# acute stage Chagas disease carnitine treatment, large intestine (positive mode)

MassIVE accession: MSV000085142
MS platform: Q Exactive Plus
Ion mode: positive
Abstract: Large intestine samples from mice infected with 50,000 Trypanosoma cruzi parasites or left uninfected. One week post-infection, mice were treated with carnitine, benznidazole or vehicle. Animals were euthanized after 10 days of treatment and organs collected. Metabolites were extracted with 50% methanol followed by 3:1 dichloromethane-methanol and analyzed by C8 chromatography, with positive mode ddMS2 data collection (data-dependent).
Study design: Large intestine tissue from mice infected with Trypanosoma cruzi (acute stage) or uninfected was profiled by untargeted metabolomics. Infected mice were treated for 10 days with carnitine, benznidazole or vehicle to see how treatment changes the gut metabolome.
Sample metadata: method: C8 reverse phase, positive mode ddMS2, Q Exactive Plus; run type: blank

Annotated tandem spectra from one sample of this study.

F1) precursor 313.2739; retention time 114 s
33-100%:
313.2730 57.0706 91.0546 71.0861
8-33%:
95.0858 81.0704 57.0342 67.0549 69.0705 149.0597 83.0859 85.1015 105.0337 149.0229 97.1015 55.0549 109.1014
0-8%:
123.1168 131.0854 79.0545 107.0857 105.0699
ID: Composition C19H37O3+; not identified further. Class: Glycerolipids.
Peak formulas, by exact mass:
55.0549 = C4H7+
57.0342 = C3H5O+
57.0706 = C4H9+
67.0549 = C5H7+
69.0705 = C5H9+
71.0861 = C5H11+
79.0545 = C6H7+
81.0704 = C6H9+
83.0859 = C6H11+
85.1015 = C6H13+
91.0546 = C7H7+
95.0858 = C7H11+
97.1015 = C7H13+
105.0699 = C8H9+
107.0857 = C8H11+
109.1014 = C8H13+
123.1168 = C9H15+
131.0854 = C10H11+
313.2730 = precursor

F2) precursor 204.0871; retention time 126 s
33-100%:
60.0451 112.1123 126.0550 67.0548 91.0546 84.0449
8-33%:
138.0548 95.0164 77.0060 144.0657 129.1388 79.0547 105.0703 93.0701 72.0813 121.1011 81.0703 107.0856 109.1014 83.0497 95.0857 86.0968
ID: Tentative composition C8H14NO5+.
Peak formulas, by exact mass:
60.0451 = C2H6NO+
67.0548 = C5H7+
72.0813 = C4H10N+
79.0547 = C6H7+
81.0703 = C6H9+
83.0497 = C5H7O+
84.0449 = C4H6NO+
86.0968 = C5H12N+
91.0546 = C7H7+
93.0701 = C7H9+
95.0857 = C7H11+
126.0550 = C6H8NO2+ loss of C2H6O3
138.0548 = C7H8NO2+ loss of CH6O3
144.0657 = C6H10NO3+ loss of C2H4O2

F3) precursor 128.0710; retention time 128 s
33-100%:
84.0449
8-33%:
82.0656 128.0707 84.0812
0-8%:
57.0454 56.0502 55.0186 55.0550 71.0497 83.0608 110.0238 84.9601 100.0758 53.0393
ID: Composition C6H10NO2+; not identified further. May be an in-source fragment.
Peak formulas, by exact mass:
55.0186 = C3H3O+ loss of C3H7NO
55.0550 = C4H7+ loss of C2H3NO2
56.0502 = C3H6N+ loss of C3H4O2
71.0497 = C4H7O+ loss of C2H3NO
82.0656 = C5H8N+ loss of CH2O2
84.0449 = C4H6NO+ loss of C2H4O
84.0812 = C5H10N+ loss of CO2
128.0707 = precursor
